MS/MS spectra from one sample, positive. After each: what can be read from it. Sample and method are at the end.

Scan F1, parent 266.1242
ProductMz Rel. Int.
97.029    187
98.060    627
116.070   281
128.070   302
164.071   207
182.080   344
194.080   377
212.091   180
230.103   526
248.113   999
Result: Likely formula C10H19NO7 ([M+H]+, ion C10H20NO7+). (p = 0.73). Elutes at 19 s.
Peak assignments: 97.029: C5H5O2+ | 98.060: C5H8NO+ | 116.070: C5H10NO2+ | 128.070: C6H10NO2+ | 164.071: C9H10NO2+ | 182.080: C9H12NO3+ (CH8O4 lost) | 194.080: C10H12NO3+ (H8O4 lost) | 212.091: C10H14NO4+ (3 H2O lost) | 230.103: C10H16NO5+ (2 H2O lost) | 248.113: C10H18NO6+ (H2O lost)

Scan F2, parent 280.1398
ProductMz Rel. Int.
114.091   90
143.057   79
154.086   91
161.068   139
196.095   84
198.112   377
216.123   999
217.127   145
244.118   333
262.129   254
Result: Likely formula C11H21NO7 ([M+H]+, ion C11H22NO7+). Likely class: Carboxylic acids and derivatives. (p = 0.99). Elutes at 23 s.
Chance of each structure for C11H21NO7 [M+H]+: CC(C)C(NCC(=O)C(O)C(O)C(O)CO)C(=O)O 0.22 | N-(1-Deoxy-1-fructosyl)valine, CC(C)C(NCC1(O)OC(CO)C(O)C1O)C(=O)O 0.20 | N-(1-deoxy-fructopyranos-1-yl)-valine betaine, CC(C)C(NCC1(O)OCC(O)C(O)C1O)C(=O)O 0.19 | CC(C)C(NC(C=O)C(O)C(O)C(O)CO)C(=O)O 0.08 | other 0.31
Peak assignments: 114.091: C6H12NO+ | 154.086: C8H12NO2+ | 196.095: C10H14NO3+ (CH8O4 lost) | 198.112: C10H16NO3+ (CH6O4 lost) | 216.123: C10H18NO4+ (CH2O2 + H2O lost) | 244.118: C11H18NO5+ (2 H2O lost) | 262.129: C11H20NO6+ (H2O lost)

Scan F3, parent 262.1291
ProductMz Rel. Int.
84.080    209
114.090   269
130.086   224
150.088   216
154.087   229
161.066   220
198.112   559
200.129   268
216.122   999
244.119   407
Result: The ion is C11H20NO6+. Likely class: Carboxylic acids and derivatives. (p = 0.99). Elutes at 24 s.
Chance of each structure for C11H21NO7 [M+H-H2O]+: CC(C)C(NCC(=O)C(O)C(O)C(O)CO)C(=O)O 0.14 | N-(1-deoxy-fructopyranos-1-yl)-valine betaine, CC(C)C(NCC1(O)OCC(O)C(O)C1O)C(=O)O 0.08 | N-(1-Deoxy-1-fructosyl)valine, CC(C)C(NCC1(O)OC(CO)C(O)C1O)C(=O)O 0.07 | other 0.71
Peak assignments: 84.080: C5H10N+ | 114.090: C6H12NO+ | 130.086: C6H12NO2+ | 154.087: C8H12NO2+ | 198.112: C10H16NO3+ (CH2O2 + H2O lost) | 200.129: C10H18NO3+ (CH2O3 lost) | 216.122: C10H18NO4+ (CH2O2 lost) | 244.119: C11H18NO5+ (H2O lost)

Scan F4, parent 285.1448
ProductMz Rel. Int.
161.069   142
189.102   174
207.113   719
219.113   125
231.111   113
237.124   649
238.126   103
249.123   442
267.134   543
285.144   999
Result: Likely formula C13H20N2O5 ([M+H]+, ion C13H21N2O5+). (p = 0.98). Elutes at 24 s.
Peak assignments: 189.102: C11H13N2O+ (C2H8O4 lost) | 207.113: C11H15N2O2+ (C2H6O3 lost) | 219.113: C12H15N2O2+ (CH6O3 lost) | 231.111: C13H15N2O2+ (3 H2O lost) | 237.124: C12H17N2O3+ (CH4O2 lost) | 249.123: C13H17N2O3+ (2 H2O lost) | 267.134: C13H19N2O4+ (H2O lost) | 285.144: C13H21N2O5+ precursor

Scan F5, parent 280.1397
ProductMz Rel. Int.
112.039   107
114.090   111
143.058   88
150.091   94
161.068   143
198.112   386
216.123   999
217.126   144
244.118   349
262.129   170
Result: Likely formula C11H21NO7 ([M+H]+, ion C11H22NO7+). Likely class: Carboxylic acids and derivatives. (p = 0.99). Elutes at 25 s.
Chance of each structure for C11H21NO7 [M+H]+: CC(C)C(NCC(=O)C(O)C(O)C(O)CO)C(=O)O 0.22 | N-(1-Deoxy-1-fructosyl)valine, CC(C)C(NCC1(O)OC(CO)C(O)C1O)C(=O)O 0.20 | N-(1-deoxy-fructopyranos-1-yl)-valine betaine, CC(C)C(NCC1(O)OCC(O)C(O)C1O)C(=O)O 0.19 | CC(C)C(NC(C=O)C(O)C(O)C(O)CO)C(=O)O 0.08 | other 0.31
Peak assignments: 112.039: C5H6NO2+ | 114.090: C6H12NO+ | 150.091: C9H12NO+ | 198.112: C10H16NO3+ (CH6O4 lost) | 216.123: C10H18NO4+ (CH2O2 + H2O lost) | 244.118: C11H18NO5+ (2 H2O lost) | 262.129: C11H20NO6+ (H2O lost)

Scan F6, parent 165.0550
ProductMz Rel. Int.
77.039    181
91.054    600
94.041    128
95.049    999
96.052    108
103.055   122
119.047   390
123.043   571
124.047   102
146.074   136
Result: The ion is C9H9O3+. (p = 1.00). Elutes at 34 s.
Peak assignments: 77.039: C6H5+ (C3H4O3 lost) | 91.054: C7H7+ (C2H2O3 lost) | 95.049: C6H7O+ (C3H2O2 lost) | 103.055: C8H7+ (CH2O3 lost) | 119.047: C8H7O+ (CH2O2 lost) | 123.043: C7H7O2+ (C2H2O lost)

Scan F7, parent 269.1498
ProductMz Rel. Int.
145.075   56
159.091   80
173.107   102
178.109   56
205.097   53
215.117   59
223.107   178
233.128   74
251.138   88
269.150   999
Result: Likely formula C13H20N2O4 ([M+H]+, ion C13H21N2O4+). (p = 0.87). Elutes at 34 s.
Peak assignments: 145.075: C9H9N2+ | 159.091: C10H11N2+ | 173.107: C11H13N2+ (C2H8O4 lost) | 205.097: C11H13N2O2+ (C2H8O2 lost) | 215.117: C13H15N2O+ (3 H2O lost) | 223.107: C11H15N2O3+ (C2H6O lost) | 233.128: C13H17N2O2+ (2 H2O lost) | 251.138: C13H19N2O3+ (H2O lost) | 269.150: C13H21N2O4+ precursor

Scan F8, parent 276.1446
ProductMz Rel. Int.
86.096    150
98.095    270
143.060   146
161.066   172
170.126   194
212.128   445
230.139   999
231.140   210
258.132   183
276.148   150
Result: The ion is C12H22NO6+. Likely class: Carboxylic acids and derivatives. (p = 1.00). Elutes at 39 s.
Chance of each structure for C12H23NO7 [M+H-H2O]+: CC(C)CC(NCC(=O)C(O)C(O)C(O)CO)C(=O)O 0.17 | CC(C)CC(NC(C=O)C(O)C(O)C(O)CO)C(=O)O 0.16 | other 0.67
Peak assignments: 86.096: C5H12N+ | 98.095: C6H12N+ | 212.128: C11H18NO3+ (CH2O2 + H2O lost) | 230.139: C11H20NO4+ (CH2O2 lost) | 258.132: C12H20NO5+ (H2O lost)

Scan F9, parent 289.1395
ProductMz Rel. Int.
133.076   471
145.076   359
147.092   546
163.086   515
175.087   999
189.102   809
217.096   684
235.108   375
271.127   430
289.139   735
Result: Likely formula C12H20N2O6 ([M+H]+, ion C12H21N2O6+). Likely class: Diazines. (p = 1.00). Elutes at 47 s.
Chance of each structure for C12H20N2O6 [M+H]+: 4-[6-(2,3,4-trihydroxybutyl)pyrazin-2-yl]butane-1,2,3-triol, OCC(O)C(O)Cc1cncc(CC(O)C(O)CO)n1 0.09 | 4-[5-(2,3,4-trihydroxybutyl)pyrazin-2-yl]butane-1,2,3-triol, OCC(O)C(O)Cc1cnc(CC(O)C(O)CO)cn1 (in silico) 0.06 | other 0.85
Peak assignments: 133.076: C8H9N2+ | 145.076: C9H9N2+ | 147.092: C9H11N2+ | 163.086: C9H11N2O+ | 175.087: C10H11N2O+ | 189.102: C11H13N2O+ | 217.096: C12H13N2O2+ (H8O4 lost) | 235.108: C12H15N2O3+ (3 H2O lost) | 271.127: C12H19N2O5+ (H2O lost) | 289.139: C12H21N2O6+ precursor

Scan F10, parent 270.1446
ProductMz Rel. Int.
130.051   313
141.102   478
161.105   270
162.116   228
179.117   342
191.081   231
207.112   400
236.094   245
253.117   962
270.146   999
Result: Best ion formula, uncertain: C12H20N3O4+. Another ion of the same compound would help confirm this. (p = 0.62). Elutes at 50 s.
Peak assignments: 130.051: C5H8NO3+ | 141.102: C7H13N2O+ | 179.117: C10H15N2O+ (C2H5NO3 lost) | 191.081: C10H11N2O2+ (C2H9NO2 lost) | 207.112: C11H15N2O2+ (CH5NO2 lost) | 253.117: C12H17N2O4+ (NH3 lost) | 270.146: C12H20N3O4+ precursor

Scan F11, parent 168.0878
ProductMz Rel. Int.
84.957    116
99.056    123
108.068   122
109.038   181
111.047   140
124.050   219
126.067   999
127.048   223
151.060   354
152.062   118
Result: Likely formula C6H9N5O ([M+H]+, ion C6H10N5O+). Likely class: Diazines. (p = 0.94). Elutes at 66 s.
Peak assignments: 99.056: C4H7N2O+ (C2H3N3 lost) | 109.038: C5H5N2O+ (CH5N3 lost) | 124.050: C5H6N3O+ (CH4N2 lost) | 126.067: C5H8N3O+ (CH2N2 lost) | 151.060: C6H7N4O+ (NH3 lost)

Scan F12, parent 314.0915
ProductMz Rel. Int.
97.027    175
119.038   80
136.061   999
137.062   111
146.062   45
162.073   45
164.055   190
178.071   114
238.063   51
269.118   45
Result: [M+H]+ of C11H15N5O4S. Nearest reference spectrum 5'-Deoxy-5'-(methylsulfinyl)adenosine, CS(=O)CC1OC(n2cnc3c(N)ncnc32)C(O)C1O; the fit is partial, so an isomer is as likely. Elutes at 76 s.
Peak assignments: 97.027: C5H5O2+ | 164.055: C6H6N5O+ | 178.071: C7H8N5O+

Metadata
Organism or sample type: Solanum tuberosum
MS platform: maXis Impact
Study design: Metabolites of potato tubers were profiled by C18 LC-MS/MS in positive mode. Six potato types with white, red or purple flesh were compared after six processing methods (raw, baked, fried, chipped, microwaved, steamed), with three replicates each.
Sample metadata: material: potato tuber; flesh color: Purple; treatment: Fries; method: C18 reversed-phase, positive polarity, maXis Impact; strain: All Blue
Data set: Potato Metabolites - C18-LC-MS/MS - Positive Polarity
Tags: Potato metabolites
MassIVE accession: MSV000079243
